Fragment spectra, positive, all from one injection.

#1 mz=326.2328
154.1227 Th / 100 "C9H16NO+"
172.1333 Th / 53 "C9H18NO2+"
109.1012 Th / 15 "C8H13+"
Best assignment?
Composition C18H32NO4+; not identified further. (p = 1.00). Retention time: 471 s.

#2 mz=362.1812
345.1546 Th / 100 "C16H25O8+ (loss of NH3)"
155.0703 Th / 64 "C8H11O3+"
173.0809 Th / 46 "C8H13O4+"
217.1072 Th / 28 "C10H17O5+"
111.0441 Th / 10 "C6H7O2+"
83.0493 Th / 5 "C5H7O+"
Annotation?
C16H28NO8+; most likely C16H24O8 as [M+NH4]+. No structure assigned. (p = 0.99). Retention time: 458 s.
Structure candidates for C16H24O8 [M+NH4]+, most likely first: 44% 1,4,11,14-tetraoxacycloicosane-5,10,15,20-tetrone, O=C1CCCCC(=O)OCCOC(=O)CCCCC(=O)OCCO1; 3% 1,6,11,16-tetraoxacycloicosane-2,5,12,15-tetrone, O=C1CCC(=O)OCCCCOC(=O)CCC(=O)OCCCCO1; 53% not listed

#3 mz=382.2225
119.0493 Th / 100 "C8H7O+"
347.1859 Th / 94 "C20H27O5+ (loss of H2O + NH3)"
251.1838 Th / 85
209.1173 Th / 68 "C12H17O3+"
107.0855 Th / 67 "C8H11+"
109.1013 Th / 66 "C8H13+"
95.0856 Th / 66 "C7H11+"
83.0857 Th / 64 "C6H11+"
85.0650 Th / 59 "C5H9O+"
137.0961 Th / 54 "C9H13O+"
329.1749 Th / 52 "C20H25O4+ (loss of 2 H2O + NH3)"
93.0700 Th / 48 "C7H9+"
135.0804 Th / 46 "C9H11O+"
149.0965 Th / 46 "C10H13O+"
What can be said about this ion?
Composition C20H32NO6+; not identified further. (p = 0.96). Retention time: 473 s.

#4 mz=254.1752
181.0859 Th / 100 "C10H13O3+ (loss of C4H11N)"
198.1124 Th / 96 "C10H16NO3+ (loss of C4H8)"
194.1175 Th / 45 "C11H16NO2+ (loss of C3H8O)"
237.1486 Th / 27 "C14H21O3+ (loss of NH3)"
254.1745 Th / 26 "C14H24NO3+ precursor"
167.1431 Th / 22 "C11H19O+ (loss of C3H5NO2)"
198.0830 Th / 19
176.1068 Th / 18 "C11H14NO+ (loss of C3H10O2)"
166.1224 Th / 17 "C10H16NO+ (loss of C4H8O2)"
125.0234 Th / 16 "C6H5O3+"
110.0602 Th / 14 "C6H8NO+"
153.0910 Th / 14 "C9H13O2+"
209.1536 Th / 12 "C13H21O2+ (loss of CH3NO)"
98.0600 Th / 8 "C5H8NO+"
Best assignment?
Composition C14H24NO3+; not identified further. (p = 0.99). Retention time: 467 s.

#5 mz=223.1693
163.1482 Th / 100 "C12H19+ (loss of C2H4O2)"
107.0856 Th / 39 "C8H11+"
205.1588 Th / 35 "C14H21O+ (loss of H2O)"
135.0805 Th / 25 "C9H11O+ (loss of C5H12O)"
121.1012 Th / 21 "C9H13+"
187.1482 Th / 20 "C14H19+ (loss of 2 H2O)"
95.0856 Th / 14 "C7H11+"
163.1119 Th / 13 "C11H15O+ (loss of C3H8O)"
159.1170 Th / 13 "C12H15+ (loss of C2H8O2)"
135.1168 Th / 13 "C10H15+ (loss of C4H8O2)"
109.1012 Th / 12 "C8H13+"
133.1013 Th / 12 "C10H13+ (loss of C4H10O2)"
223.1685 Th / 12 "C14H23O2+ precursor"
205.1227 Th / 12
Annotation?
Composition C14H23O2+; not identified further. (p = 1.00). Retention time: 460 s.

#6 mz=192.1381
192.1382 Th / 100 "C12H18NO+ precursor"
119.0491 Th / 80 "C8H7O+ from *C(=O)c1cccc(C)c1"
100.0756 Th / 16 "C5H10NO+ from *C(=O)N(CC)CC"
Best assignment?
DEET, CCN(CC)C(=O)c1cccc(C)c1; C12H17NO, [M+H]+. No standard was run. Likely class: Benzene and substituted derivatives. (p = 0.94). Retention time: 451 s.
Structure candidates for C12H17NO [M+H]+, most likely first: 94% DEET, CCN(CC)C(=O)c1cccc(C)c1; 6% not listed

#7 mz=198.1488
198.1489 Th / 100 "C11H20NO2+ precursor"
135.1168 Th / 87 "C10H15+ (loss of CH5NO2)"
152.1435 Th / 86 "C10H18N+ (loss of CH2O2)"
153.1275 Th / 34 "C10H17O+ (loss of CH3NO)"
107.0856 Th / 32 "C8H11+ (loss of C3H9NO2)"
93.0699 Th / 30 "C7H9+"
97.0648 Th / 24 "C6H9O+"
81.0701 Th / 18 "C6H9+"
180.1369 Th / 18
95.0855 Th / 16 "C7H11+"
170.1540 Th / 15 "C10H20NO+ (loss of CO)"
114.0914 Th / 14 "C6H12NO+ (loss of C5H8O)"
79.0544 Th / 13 "C6H7+"
111.0805 Th / 12 "C7H11O+ (loss of C4H9NO)"
Which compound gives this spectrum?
Composition C11H20NO2+; not identified further. (p = 1.00). Retention time: 452 s.

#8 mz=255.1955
135.1168 Th / 100 "C10H15+"
237.1851 Th / 50 "C15H25O2+ (loss of H2O)"
121.1012 Th / 34 "C9H13+"
181.1223 Th / 20 "C11H17O2+ (loss of C4H10O)"
107.0856 Th / 16 "C8H11+"
159.1169 Th / 16 "C12H15+ (loss of C3H12O3)"
123.1168 Th / 15 "C9H15+"
201.1638 Th / 13 "C15H21+ (loss of 3 H2O)"
219.1745 Th / 13 "C15H23O+ (loss of 2 H2O)"
109.0649 Th / 11 "C7H9O+"
93.0699 Th / 11 "C7H9+"
95.0856 Th / 10 "C7H11+"
147.1169 Th / 9
153.1274 Th / 8 "C10H17O+"
Annotation?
C15H27O3+; most likely C15H26O3 as [M+H]+. No structure assigned. (p = 0.91). Retention time: 462 s.

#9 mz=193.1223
137.0597 Th / 100 "C8H9O2+ (loss of C4H8)"
193.1226 Th / 74 "C12H17O2+ precursor"
151.0754 Th / 40 "C9H11O2+ (loss of C3H6)"
120.0525 Th / 37
175.1118 Th / 26 "C12H15O+ (loss of H2O)"
135.1168 Th / 20 "C10H15+ (loss of C2H2O2)"
119.0492 Th / 20 "C8H7O+ (loss of C4H10O)"
151.1117 Th / 18 "C10H15O+ (loss of C2H2O)"
109.1012 Th / 17 "C8H13+ (loss of C4H4O2)"
175.1480 Th / 15
135.0805 Th / 14 "C9H11O+ (loss of C3H6O)"
109.0648 Th / 13 "C7H9O+ (loss of C5H8O)"
119.0855 Th / 12 "C9H11+ (loss of C3H6O2)"
133.1012 Th / 11 "C10H13+ (loss of C2H4O2)"
Annotation?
Composition C12H17O2+; not identified further. (p = 1.00). Retention time: 451 s.

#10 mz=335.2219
121.1013 Th / 100 "C9H13+"
177.1640 Th / 91
107.0856 Th / 91 "C8H11+"
95.0856 Th / 71 "C7H11+"
93.0700 Th / 53 "C7H9+"
109.1013 Th / 45 "C8H13+"
149.0962 Th / 41 "C10H13O+"
135.1169 Th / 38 "C10H15+"
147.1170 Th / 36 "C11H15+"
81.0700 Th / 36 "C6H9+"
317.2113 Th / 35 "C20H29O3+ (loss of H2O)"
109.0648 Th / 33 "C7H9O+"
125.0962 Th / 32 "C8H13O+"
119.0857 Th / 31 "C9H11+"
What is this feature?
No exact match. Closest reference: FA 18:2;O3 ([M+H-2H2O]+ 293.2111), shifted by +42.0106 (+C2H2O). Ion formula C20H31O4+. Treat the relationship as a lead only. Retention time: 463 s.

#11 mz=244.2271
144.1020 Th / 100 "C7H14NO2+"
244.2275 Th / 74 "C14H30NO2+ precursor"
84.0809 Th / 67 "C5H10N+"
226.1804 Th / 28
104.0707 Th / 16 "C4H10NO2+"
128.0707 Th / 12
183.1745 Th / 9 "C12H23O+ (loss of C2H7NO)"
180.1748 Th / 9 "C12H22N+ (loss of C2H8O2)"
209.1538 Th / 7
163.1484 Th / 6 "C12H19+ (loss of C2H11NO2)"
151.0654 Th / 5
81.0701 Th / 5 "C6H9+"
95.0855 Th / 5 "C7H11+"
What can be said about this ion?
Composition C14H30NO2+; not identified further. (p = 0.99). Retention time: 457 s.

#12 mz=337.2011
235.1331 Th / 100 "C14H19O3+"
337.2008 Th / 92 "C19H29O5+ precursor"
151.0755 Th / 36 "C9H11O2+"
97.0285 Th / 32 "C5H5O2+"
207.1380 Th / 17 "C13H19O2+"
107.0856 Th / 17 "C8H11+"
173.1327 Th / 16 "C13H17+"
189.1274 Th / 15 "C13H17O+"
123.0805 Th / 13 "C8H11O+"
109.0649 Th / 12 "C7H9O+"
175.1118 Th / 12 "C12H15O+"
121.1011 Th / 11 "C9H13+"
99.0442 Th / 11 "C5H7O2+"
305.1745 Th / 11 "C18H25O4+ (loss of CH4O)"
What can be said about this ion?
Composition C19H29O5+; not identified further. (p = 1.00). Retention time: 455 s.

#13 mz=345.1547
155.0704 Th / 100 "C8H11O3+"
173.0810 Th / 69 "C8H13O4+"
345.1548 Th / 55 "C16H25O8+ precursor"
217.1072 Th / 32 "C10H17O5+"
111.0441 Th / 21 "C6H7O2+"
83.0493 Th / 12 "C5H7O+"
129.0547 Th / 7 "C6H9O3+"
127.0754 Th / 7 "C7H11O2+"
101.0597 Th / 6 "C5H9O2+"
115.0867 Th / 5
Best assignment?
Composition C16H25O8+; not identified further. (p = 0.99). Retention time: 458 s.

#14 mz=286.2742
286.2755 Th / 100 "C17H36NO2+ precursor"
158.1905 Th / 14 "C10H24N+"
186.2218 Th / 13 "C12H28N+"
101.0598 Th / 12 "C5H9O2+"
251.1653 Th / 4
233.1537 Th / 3
269.1758 Th / 2
111.1169 Th / 2 "C8H15+"
107.0856 Th / 2 "C8H11+"
109.1014 Th / 2 "C8H13+"
83.0493 Th / 2 "C5H7O+"
191.1434 Th / 1
133.1015 Th / 1 "C10H13+"
209.1171 Th / 1
Best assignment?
Composition C17H36NO2+; not identified further. (p = 1.00). Retention time: 468 s.
Structure candidates for C17H36NO2 [M]+, most likely first: 14% CCCCCCCCCC[N+](C)(C)CCCCC(=O)O (in silico); 86% not listed

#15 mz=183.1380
81.0701 Th / 100 "C6H9+"
95.0856 Th / 90 "C7H11+ (loss of C4H8O2)"
147.1169 Th / 36 "C11H15+ (loss of 2 H2O)"
85.0649 Th / 29 "C5H9O+ (loss of C6H10O)"
105.0699 Th / 27 "C8H9+ (loss of C3H10O2)"
165.1275 Th / 26 "C11H17O+ (loss of H2O)"
119.0856 Th / 22 "C9H11+ (loss of C2H8O2)"
107.0856 Th / 19 "C8H11+ (loss of C3H8O2)"
183.1380 Th / 16 "C11H19O2+ precursor"
79.0544 Th / 16 "C6H7+"
121.1012 Th / 16 "C9H13+ (loss of C2H6O2)"
91.0543 Th / 15 "C7H7+ (loss of C4H12O2)"
97.0648 Th / 14 "C6H9O+ (loss of C5H10O)"
93.0699 Th / 14 "C7H9+ (loss of C4H10O2)"
What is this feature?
Composition C11H19O2+; not identified further. (p = 1.00). Retention time: 466 s.

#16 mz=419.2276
201.1122 Th / 100 "C10H17O4+"
129.0546 Th / 73 "C6H9O3+"
111.0441 Th / 63 "C6H7O2+"
147.0652 Th / 53 "C6H11O4+"
101.0598 Th / 36 "C5H9O2+"
183.1017 Th / 20 "C10H15O3+"
83.0493 Th / 7 "C5H7O+"
Annotation?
Tentative: (AA-BD)2 linear (C20H34O9, [M+H]+), O=C(O)CCCCC(=O)OCCCCOC(=O)CCCCC(=O)OCCCCO, or a close isomer. Retention time: 449 s.

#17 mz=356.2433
154.1228 Th / 100 "C9H16NO+"
172.1333 Th / 33 "C9H18NO2+"
168.1384 Th / 22 "C10H18NO+"
149.0599 Th / 16 "C9H9O2+"
133.1013 Th / 14 "C10H13+"
109.1013 Th / 14 "C8H13+"
175.1119 Th / 13 "C12H15O+"
135.0805 Th / 11 "C9H11O+"
193.1224 Th / 11 "C12H17O2+"
320.2227 Th / 10 "C19H30NO3+ (loss of 2 H2O)"
93.0699 Th / 9 "C7H9+"
95.0856 Th / 8 "C7H11+"
186.1491 Th / 8 "C10H20NO2+"
107.0856 Th / 8 "C8H11+"
Which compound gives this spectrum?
C19H34NO5+; most likely C19H33NO5 as [M+H]+. No structure assigned. (p = 0.94). Retention time: 472 s.

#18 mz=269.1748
125.0961 Th / 100 "C8H13O+"
201.1638 Th / 44
159.1170 Th / 29 "C12H15+"
173.1326 Th / 29 "C13H17+ (loss of C2H8O4)"
219.1745 Th / 20
161.1326 Th / 20 "C12H17+"
147.1169 Th / 19 "C11H15+"
145.1012 Th / 16 "C11H13+"
251.1446 Th / 15
133.1012 Th / 14 "C10H13+"
107.0856 Th / 13 "C8H11+"
119.0855 Th / 13 "C9H11+"
163.1118 Th / 11 "C11H15O+"
121.1012 Th / 11 "C9H13+"
Best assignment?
Composition C15H25O4+; not identified further. (p = 1.00). Retention time: 463 s.

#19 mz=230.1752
198.1488 Th / 100 "C11H20NO2+ (loss of CH4O)"
135.1168 Th / 36 "C10H15+ (loss of C2H9NO3)"
153.1274 Th / 22 "C10H17O+ (loss of C2H7NO2)"
152.1434 Th / 20 "C10H18N+ (loss of C2H6O3)"
180.1383 Th / 13 "C11H18NO+ (loss of CH6O2)"
107.0855 Th / 8 "C8H11+"
163.1118 Th / 7 "C11H15O+ (loss of CH9NO2)"
93.0699 Th / 7 "C7H9+"
170.1540 Th / 7 "C10H20NO+ (loss of C2H4O2)"
97.0648 Th / 6 "C6H9O+"
81.0700 Th / 5 "C6H9+"
95.0855 Th / 4 "C7H11+"
What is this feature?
C12H24NO3+; most likely C12H23NO3 as [M+H]+. No structure assigned. Likely class: Fatty Acyls. (p = 1.00). Retention time: 451 s.

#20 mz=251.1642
233.1539 Th / 100 "C15H21O2+ (loss of H2O)"
251.1654 Th / 98 "C15H23O3+ precursor"
147.1169 Th / 91 "C11H15+"
165.1275 Th / 83 "C11H17O+ (loss of C4H6O2)"
107.0856 Th / 81 "C8H11+"
85.0285 Th / 78
173.1327 Th / 76 "C13H17+ (loss of C2H6O3)"
175.1118 Th / 61 "C12H15O+ (loss of C3H8O2)"
99.0441 Th / 59
133.1012 Th / 47 "C10H13+"
215.1431 Th / 44 "C15H19O+ (loss of 2 H2O)"
201.1638 Th / 43
123.0805 Th / 43 "C8H11O+"
145.1012 Th / 43 "C11H13+"
Identity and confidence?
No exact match. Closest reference: Dihydroartemisinin, CC1CCC2C(C)C(O)OC3OC4(C)CCC1C32OO4 ([M+H-2H2O]+ 249.1485), shifted by +2.0157 (+H2). Ion formula C15H23O3+. Treat the relationship as a lead only. Retention time: 474 s.

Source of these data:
Source given for the study: environmental samples
Acquired on: Q Exactive
Preparation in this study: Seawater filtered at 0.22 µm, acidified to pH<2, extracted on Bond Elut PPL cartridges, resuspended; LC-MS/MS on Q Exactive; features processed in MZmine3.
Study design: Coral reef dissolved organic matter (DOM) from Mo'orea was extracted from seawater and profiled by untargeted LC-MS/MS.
Material: seawater DOM (PPL extract)
Method: Q Exactive LC-MS/MS, PPL extract
Setting: coral reef, Mo'orea
Study: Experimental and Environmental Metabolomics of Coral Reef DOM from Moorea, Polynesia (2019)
